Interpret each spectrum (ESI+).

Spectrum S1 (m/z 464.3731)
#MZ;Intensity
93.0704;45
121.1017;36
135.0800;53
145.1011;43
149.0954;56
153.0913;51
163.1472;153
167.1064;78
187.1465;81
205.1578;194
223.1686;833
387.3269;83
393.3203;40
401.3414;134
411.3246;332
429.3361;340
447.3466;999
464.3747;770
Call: Main product ions: 447.3466 C28H47O4+, 429.3361 C28H45O3+, 223.1686 C14H23O2+. Tentative composition C28H50NO4+. RT 93 s.

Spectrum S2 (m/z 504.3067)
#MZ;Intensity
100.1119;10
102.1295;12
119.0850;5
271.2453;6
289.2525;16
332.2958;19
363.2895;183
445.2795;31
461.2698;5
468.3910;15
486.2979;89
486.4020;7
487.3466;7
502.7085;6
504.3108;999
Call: Fragments: 486.2979 C25H45NO6P+, 363.2895 C23H39O3+, 332.2958 C22H38NO+. Fragments are those of a lysophosphatidylethanolamine. Mass fits LPE 20:3, C25H46NO7P, as [M+H]+. RT 100 s.

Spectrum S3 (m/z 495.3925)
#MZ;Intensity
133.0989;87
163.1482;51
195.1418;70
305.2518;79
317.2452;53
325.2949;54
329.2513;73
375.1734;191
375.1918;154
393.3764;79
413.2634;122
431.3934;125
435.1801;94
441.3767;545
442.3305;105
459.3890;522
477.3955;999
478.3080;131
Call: No confident match or formula. RT 103 s.

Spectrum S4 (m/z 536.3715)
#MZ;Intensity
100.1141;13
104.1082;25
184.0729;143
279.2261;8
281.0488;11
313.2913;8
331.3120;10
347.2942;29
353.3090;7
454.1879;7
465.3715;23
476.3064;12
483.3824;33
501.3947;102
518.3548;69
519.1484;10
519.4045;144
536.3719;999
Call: Fragments: 465.3715 C25H54O5P+, 184.0729 C5H15NO4P+. lysophosphatidylcholine; LPC 19:1; C27H54NO7P; [M+H]+. The chain is known only by its carbons and double bonds. RT 127 s.

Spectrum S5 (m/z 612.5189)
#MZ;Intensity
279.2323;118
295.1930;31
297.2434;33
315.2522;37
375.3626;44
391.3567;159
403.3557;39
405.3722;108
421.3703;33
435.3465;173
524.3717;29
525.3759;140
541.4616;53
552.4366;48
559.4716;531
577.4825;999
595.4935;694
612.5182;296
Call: C36H70NO6+; most likely C36H66O6 as [M+NH4]+. No structure assigned. RT 136 s.

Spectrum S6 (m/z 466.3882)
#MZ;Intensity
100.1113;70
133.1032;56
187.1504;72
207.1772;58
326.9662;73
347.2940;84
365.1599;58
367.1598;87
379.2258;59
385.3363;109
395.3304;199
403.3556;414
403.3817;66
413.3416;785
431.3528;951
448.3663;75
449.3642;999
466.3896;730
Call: Ion formula C28H52NO4+; adduct and structure open. RT 137 s.

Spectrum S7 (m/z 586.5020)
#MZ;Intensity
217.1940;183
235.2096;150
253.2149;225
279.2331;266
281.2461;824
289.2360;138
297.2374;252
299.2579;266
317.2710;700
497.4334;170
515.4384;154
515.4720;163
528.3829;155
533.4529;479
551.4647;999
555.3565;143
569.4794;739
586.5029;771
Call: Ion formula C34H68NO6+; adduct and structure open. RT 137 s.

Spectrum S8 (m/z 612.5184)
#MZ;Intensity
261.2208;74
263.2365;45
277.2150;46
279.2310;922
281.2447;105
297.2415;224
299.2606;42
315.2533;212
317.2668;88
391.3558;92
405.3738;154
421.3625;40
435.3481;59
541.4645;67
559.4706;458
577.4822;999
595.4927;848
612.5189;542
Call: Fragments: 595.4927 C36H67O6+, 577.4822 C36H65O5+, 279.2310 C18H31O2+. C36H70NO6+; most likely C36H66O6 as [M+NH4]+. No structure assigned. RT 161 s.

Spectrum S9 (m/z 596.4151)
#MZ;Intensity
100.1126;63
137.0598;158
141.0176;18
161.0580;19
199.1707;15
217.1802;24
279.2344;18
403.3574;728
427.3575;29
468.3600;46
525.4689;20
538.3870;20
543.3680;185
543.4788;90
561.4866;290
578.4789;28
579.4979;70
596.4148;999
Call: C33H58NO8+; most likely C33H54O8 as [M+NH4]+. No structure assigned. RT 169 s.

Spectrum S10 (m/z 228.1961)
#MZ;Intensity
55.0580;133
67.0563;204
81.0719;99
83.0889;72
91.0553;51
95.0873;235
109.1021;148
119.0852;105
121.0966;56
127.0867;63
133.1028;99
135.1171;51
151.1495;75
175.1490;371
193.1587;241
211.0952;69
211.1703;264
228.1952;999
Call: Peaks explained: 211.1703 C13H23O2+, 193.1587 C13H21O+, 175.1490 C13H19+, 109.1021 C8H13+. Ion formula C13H26NO2+; adduct and structure open. RT 180 s.

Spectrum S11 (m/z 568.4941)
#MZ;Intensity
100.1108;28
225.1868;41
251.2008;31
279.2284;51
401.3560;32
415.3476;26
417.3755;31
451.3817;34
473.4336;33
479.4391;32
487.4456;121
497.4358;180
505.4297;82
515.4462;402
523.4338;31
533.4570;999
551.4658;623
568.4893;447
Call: Tentative composition C34H66NO5+. RT 184 s.

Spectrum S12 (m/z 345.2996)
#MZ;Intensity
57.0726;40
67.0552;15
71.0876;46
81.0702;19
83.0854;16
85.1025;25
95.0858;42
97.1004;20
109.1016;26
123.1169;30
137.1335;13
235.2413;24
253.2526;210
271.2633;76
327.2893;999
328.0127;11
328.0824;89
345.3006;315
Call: Ion formula C20H41O4+; adduct and structure open. RT 186 s.

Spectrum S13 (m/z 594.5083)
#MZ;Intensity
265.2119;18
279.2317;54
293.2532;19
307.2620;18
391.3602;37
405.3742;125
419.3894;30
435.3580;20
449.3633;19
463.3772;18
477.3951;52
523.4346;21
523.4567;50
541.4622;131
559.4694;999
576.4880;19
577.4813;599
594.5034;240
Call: C36H68NO5+; most likely C36H64O5 as [M+NH4]+. No structure assigned. RT 190 s.

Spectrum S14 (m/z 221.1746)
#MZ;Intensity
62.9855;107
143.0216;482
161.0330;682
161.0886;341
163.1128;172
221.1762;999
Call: Unknown. RT 193 s.

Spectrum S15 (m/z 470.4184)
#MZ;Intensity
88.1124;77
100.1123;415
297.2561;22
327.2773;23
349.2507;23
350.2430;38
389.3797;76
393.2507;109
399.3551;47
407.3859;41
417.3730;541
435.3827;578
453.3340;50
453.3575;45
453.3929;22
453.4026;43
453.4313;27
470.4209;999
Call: Ion formula C28H56NO4+; adduct and structure open. RT 207 s.

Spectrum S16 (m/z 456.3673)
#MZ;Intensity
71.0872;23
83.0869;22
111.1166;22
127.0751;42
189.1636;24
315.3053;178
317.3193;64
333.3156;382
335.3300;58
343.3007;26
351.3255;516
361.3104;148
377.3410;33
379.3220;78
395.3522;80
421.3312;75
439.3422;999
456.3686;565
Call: Peaks explained: 439.3422 C26H47O5+, 395.3522 C25H47O3+, 361.3104 C24H41O2+, 351.3255 C23H43O2+, 333.3156 C23H41O+, 315.3053 C23H39+. C26H50NO5+; most likely C26H46O5 as [M+NH4]+. No structure assigned. Class: Fatty Acyls. RT 235 s.
Structure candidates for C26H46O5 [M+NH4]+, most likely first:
  CCCCCCCCCCCCCCCCCC=C1CC(CO)(COC(C)=O)OC1=O (0.46)
  other (0.54)

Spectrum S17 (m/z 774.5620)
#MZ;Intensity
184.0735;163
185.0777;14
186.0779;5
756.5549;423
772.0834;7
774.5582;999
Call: No annotation. RT 262 s.

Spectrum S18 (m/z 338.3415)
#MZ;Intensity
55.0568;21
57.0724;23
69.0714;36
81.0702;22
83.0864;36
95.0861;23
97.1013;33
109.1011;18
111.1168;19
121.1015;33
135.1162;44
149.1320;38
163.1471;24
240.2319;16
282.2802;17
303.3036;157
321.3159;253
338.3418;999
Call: C22H43NO, seen as [M+H]+: FA 22:1 amide. RT 265 s.

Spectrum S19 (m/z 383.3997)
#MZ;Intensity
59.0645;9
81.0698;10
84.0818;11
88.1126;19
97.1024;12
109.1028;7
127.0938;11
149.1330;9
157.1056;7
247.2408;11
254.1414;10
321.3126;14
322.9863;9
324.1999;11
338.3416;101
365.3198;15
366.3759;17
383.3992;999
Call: Main product ions: 338.3416 C22H44NO+, 88.1126 C5H14N+. Ion formula C24H51N2O+; adduct and structure open. RT 268 s.

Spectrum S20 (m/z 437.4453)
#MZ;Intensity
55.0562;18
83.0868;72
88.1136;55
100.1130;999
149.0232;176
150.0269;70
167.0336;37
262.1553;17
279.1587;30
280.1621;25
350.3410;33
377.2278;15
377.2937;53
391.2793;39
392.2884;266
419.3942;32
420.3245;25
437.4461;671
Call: C28H57N2O+; most likely C28H56N2O as [M+H]+. No structure assigned. RT 270 s.

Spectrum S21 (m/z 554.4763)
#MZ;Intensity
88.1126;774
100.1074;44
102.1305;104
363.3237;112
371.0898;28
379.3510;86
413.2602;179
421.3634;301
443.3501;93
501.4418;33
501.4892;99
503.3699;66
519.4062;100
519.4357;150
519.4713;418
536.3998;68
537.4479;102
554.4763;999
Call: No annotation. RT 281 s.

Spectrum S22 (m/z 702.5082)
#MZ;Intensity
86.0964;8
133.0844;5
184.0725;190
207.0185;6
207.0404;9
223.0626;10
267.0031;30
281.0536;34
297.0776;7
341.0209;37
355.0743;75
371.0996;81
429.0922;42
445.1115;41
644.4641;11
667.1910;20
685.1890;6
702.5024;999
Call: Peaks explained: 644.4641 C35H67NO7P+, 184.0725 C5H15NO4P+. PC 30:2, C38H72NO8P, [M+H]+; phosphatidylcholine by its class-specific fragments. Sum composition; the individual chains are not resolved. RT 293 s.

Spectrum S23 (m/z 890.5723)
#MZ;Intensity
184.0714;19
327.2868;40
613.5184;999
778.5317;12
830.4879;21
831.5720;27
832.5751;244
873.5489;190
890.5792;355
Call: Ion formula C46H85NO13P+; adduct and structure open. Class: Glycerophospholipids. RT 339 s.

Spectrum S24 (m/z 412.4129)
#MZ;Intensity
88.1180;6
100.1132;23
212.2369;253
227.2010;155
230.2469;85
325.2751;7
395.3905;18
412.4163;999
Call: C26H54NO2+; most likely C26H53NO2 as [M+H]+. No structure assigned. RT 339 s.
Structure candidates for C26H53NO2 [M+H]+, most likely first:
  CCCCCCCCCCCCNCCOC(=O)CCCCCCCCCCC (in silico) (0.14)
  other (0.86)

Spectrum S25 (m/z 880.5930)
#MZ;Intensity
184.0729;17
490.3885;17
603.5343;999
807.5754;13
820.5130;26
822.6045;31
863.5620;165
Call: Fragments: 863.5620 C45H84O13P+, 603.5343 C39H71O4+. Level 3: PI 36:2 | C45H83O13P | [M+NH4]+. RT 359 s.

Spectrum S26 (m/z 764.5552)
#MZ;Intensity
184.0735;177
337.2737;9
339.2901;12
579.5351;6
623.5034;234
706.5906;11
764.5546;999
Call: [M+H]+ of PC O-36:6, C44H78NO7P (rule-based lipid annotation). Sum composition; the individual chains are not resolved. RT 361 s.

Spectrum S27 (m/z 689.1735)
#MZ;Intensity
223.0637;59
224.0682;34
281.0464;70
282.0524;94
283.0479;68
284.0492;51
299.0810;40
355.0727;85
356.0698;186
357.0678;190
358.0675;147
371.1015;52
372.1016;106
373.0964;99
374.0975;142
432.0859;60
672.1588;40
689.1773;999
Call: Unassigned. RT 362 s.

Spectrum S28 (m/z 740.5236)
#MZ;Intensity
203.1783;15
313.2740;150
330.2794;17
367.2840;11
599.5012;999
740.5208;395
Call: Lipid: PE 36:4 (C41H74NO8P, [M+H]+). RT 378 s.

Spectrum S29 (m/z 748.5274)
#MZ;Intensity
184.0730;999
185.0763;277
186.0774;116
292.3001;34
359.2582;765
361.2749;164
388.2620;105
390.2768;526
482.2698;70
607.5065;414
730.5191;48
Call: Ion formula C43H75NO7P+; adduct and structure open. RT 380 s.

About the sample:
Run type: pooled QC
Method: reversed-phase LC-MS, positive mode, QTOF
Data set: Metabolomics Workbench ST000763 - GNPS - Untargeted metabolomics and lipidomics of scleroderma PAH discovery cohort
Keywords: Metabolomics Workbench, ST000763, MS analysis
